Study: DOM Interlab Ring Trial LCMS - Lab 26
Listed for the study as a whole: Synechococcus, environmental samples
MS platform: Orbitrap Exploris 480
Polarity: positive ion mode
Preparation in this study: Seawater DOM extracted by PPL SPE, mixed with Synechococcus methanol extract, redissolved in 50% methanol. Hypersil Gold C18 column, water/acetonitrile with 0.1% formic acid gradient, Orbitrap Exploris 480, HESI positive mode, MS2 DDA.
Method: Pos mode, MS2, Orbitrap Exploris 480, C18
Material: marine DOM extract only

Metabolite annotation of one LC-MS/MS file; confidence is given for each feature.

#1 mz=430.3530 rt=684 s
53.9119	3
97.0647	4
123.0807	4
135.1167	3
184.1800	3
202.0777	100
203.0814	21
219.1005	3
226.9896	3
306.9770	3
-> Not annotated.

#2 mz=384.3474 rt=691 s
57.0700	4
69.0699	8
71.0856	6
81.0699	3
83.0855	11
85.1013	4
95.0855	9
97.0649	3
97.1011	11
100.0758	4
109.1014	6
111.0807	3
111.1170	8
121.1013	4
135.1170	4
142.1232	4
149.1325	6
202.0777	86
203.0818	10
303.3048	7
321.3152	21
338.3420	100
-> Ion C23H46NO3+, likely [M+H]+ of C23H45NO3; structure open. Confidence 0.98.
Annotated peaks: m/z 338.3420 C22H44NO+ (loss of CH2O2); m/z 321.3152 C22H41O+ (loss of CH5NO2); m/z 303.3048 C22H39+ (loss of CH7NO3); m/z 149.1325 C11H17+; m/z 142.1232 C8H16NO+; m/z 135.1170 C10H15+; m/z 111.1170 C8H15+; m/z 109.1014 C8H13+; m/z 97.1011 C7H13+; m/z 95.0855 C7H11+; m/z 85.1013 C6H13+; m/z 83.0855 C6H11+; m/z 71.0856 C5H11+; m/z 69.0699 C5H9+; m/z 57.0700 C4H9+

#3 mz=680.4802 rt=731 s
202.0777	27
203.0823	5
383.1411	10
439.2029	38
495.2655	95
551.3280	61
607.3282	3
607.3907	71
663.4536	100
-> Composition C42H67NO4P+; not identified further. Likely class: Organic phosphoric acids and derivatives. Confidence 0.91.
Annotated peaks: m/z 663.4536 C42H64O4P+ (loss of NH3); m/z 607.3907 C38H56O4P+ (loss of C4H11N); m/z 551.3280 C34H48O4P+; m/z 495.2655 C30H40O4P+; m/z 439.2029 C26H32O4P+; m/z 383.1411 C22H24O4P+

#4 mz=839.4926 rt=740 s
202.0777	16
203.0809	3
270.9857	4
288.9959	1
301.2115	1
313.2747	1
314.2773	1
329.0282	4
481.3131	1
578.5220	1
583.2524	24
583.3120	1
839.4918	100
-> No annotation.

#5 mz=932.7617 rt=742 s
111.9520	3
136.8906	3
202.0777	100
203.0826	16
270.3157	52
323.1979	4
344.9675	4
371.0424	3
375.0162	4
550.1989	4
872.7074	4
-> Not annotated.

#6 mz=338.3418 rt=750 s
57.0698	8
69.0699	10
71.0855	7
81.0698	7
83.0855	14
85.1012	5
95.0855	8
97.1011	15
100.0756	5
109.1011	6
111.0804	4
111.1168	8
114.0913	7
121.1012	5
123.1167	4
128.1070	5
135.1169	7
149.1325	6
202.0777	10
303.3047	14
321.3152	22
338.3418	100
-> Ion C22H44NO+, likely [M+H]+ of C22H43NO; structure open. Likely class: Fatty Acyls. Confidence 0.99.
Annotated peaks: m/z 338.3418 C22H44NO+ (precursor); m/z 321.3152 C22H41O+ (loss of NH3); m/z 303.3047 C22H39+ (loss of H2O + NH3); m/z 149.1325 C11H17+; m/z 135.1169 C10H15+; m/z 128.1070 C7H14NO+; m/z 123.1167 C9H15+; m/z 121.1012 C9H13+; m/z 114.0913 C6H12NO+; m/z 111.1168 C8H15+; m/z 111.0804 C7H11O+; m/z 109.1011 C8H13+; m/z 100.0756 C5H10NO+; m/z 97.1011 C7H13+; m/z 95.0855 C7H11+; m/z 85.1012 C6H13+; m/z 83.0855 C6H11+; m/z 81.0698 C6H9+; m/z 71.0855 C5H11+; m/z 69.0699 C5H9+; m/z 57.0698 C4H9+

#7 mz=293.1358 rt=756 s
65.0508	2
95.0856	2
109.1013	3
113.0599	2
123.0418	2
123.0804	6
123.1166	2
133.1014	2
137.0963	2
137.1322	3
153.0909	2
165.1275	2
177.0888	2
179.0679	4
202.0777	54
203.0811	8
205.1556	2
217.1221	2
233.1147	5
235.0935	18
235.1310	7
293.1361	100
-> No annotation.

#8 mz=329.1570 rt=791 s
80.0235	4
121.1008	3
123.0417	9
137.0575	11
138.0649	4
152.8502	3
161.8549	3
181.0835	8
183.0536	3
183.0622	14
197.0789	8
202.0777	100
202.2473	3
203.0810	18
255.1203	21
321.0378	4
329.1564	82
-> No confident match or formula.

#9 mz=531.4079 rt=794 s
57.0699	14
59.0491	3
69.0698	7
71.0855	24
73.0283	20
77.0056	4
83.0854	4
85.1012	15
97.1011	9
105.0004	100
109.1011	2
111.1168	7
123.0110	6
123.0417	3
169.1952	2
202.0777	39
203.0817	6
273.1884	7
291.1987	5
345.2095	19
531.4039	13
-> [M+H]+ of C30H58O5S; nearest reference CCCCCCCCCCCCOC(=O)CCSCCC(=O)OCCCCCCC(O)CCCCC, or a close isomer. Chain, branch and double-bond positions are not determined. Belongs to Organic acids and derivatives > Carboxylic acids and derivatives.
Annotated peaks: m/z 531.4039 C30H59O5S+ (precursor); m/z 345.2095 C18H33O4S+; m/z 291.1987 C15H31O3S+; m/z 273.1884 C15H29O2S+; m/z 169.1952 C12H25+; m/z 123.0110 C3H7O3S+; m/z 111.1168 C8H15+; m/z 105.0004 C3H5O2S+; m/z 97.1011 C7H13+; m/z 85.1012 C6H13+; m/z 83.0854 C6H11+; m/z 77.0056 C2H5OS+; m/z 73.0283 C3H5O2+; m/z 71.0855 C5H11+

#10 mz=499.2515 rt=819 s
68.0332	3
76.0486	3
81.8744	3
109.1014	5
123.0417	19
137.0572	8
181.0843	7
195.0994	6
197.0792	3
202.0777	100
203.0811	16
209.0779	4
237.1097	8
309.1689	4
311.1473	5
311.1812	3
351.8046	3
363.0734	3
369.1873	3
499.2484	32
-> Unknown.

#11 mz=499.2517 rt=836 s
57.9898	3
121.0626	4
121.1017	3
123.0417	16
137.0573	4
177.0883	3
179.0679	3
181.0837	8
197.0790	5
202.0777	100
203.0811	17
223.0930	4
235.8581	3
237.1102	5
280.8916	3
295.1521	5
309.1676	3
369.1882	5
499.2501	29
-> Not annotated.

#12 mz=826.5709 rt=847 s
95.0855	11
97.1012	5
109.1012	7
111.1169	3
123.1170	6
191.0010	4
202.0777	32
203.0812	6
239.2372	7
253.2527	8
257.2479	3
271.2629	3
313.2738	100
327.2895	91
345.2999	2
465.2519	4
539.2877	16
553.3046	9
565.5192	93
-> sulfoquinovosyldiacylglycerol; SQDG 16:0_17:0; C42H80O12S; [M+NH4]+. Branching and the place of the chain on the backbone are not determined.
Annotated peaks: m/z 565.5192 C36H69O4+; m/z 553.3046 C26H49O10S+; m/z 539.2877 C25H47O10S+; m/z 465.2519 C22H41O8S+; m/z 327.2895 C20H39O3+; m/z 313.2738 C19H37O3+; m/z 253.2527 C17H33O+; m/z 239.2372 C16H31O+; m/z 191.0010 C6H7O5S+; m/z 123.1170 C9H15+; m/z 109.1012 C8H13+; m/z 97.1012 C7H13+; m/z 95.0855 C7H11+

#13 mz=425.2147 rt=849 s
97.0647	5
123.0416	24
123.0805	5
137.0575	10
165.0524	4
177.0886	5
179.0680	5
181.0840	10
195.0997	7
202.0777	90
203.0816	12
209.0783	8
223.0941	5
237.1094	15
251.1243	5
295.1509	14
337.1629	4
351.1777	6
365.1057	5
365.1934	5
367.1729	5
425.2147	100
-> Ion C20H34NaO8+, likely [M+Na]+ of C20H34O8; structure open. Confidence 0.96.
Annotated peaks: m/z 425.2147 C20H34NaO8+ (precursor); m/z 367.1729 C17H28NaO7+ (loss of C3H6O); m/z 365.1934 C18H30NaO6+ (loss of C2H4O2); m/z 351.1777 C17H28NaO6+ (loss of C3H6O2); m/z 337.1629 C16H26NaO6+ (loss of C4H8O2); m/z 295.1509 C14H24NaO5+; m/z 237.1094 C11H18NaO4+; m/z 223.0941 C10H16NaO4+; m/z 209.0783 C9H14NaO4+; m/z 195.0997 C9H16NaO3+; m/z 181.0840 C8H14NaO3+; m/z 179.0680 C8H12NaO3+; m/z 177.0886 C9H14NaO2+; m/z 165.0524 C7H10NaO3+; m/z 137.0575 C6H10NaO2+; m/z 123.0416 C5H8NaO2+; m/z 97.0647 C6H9O+
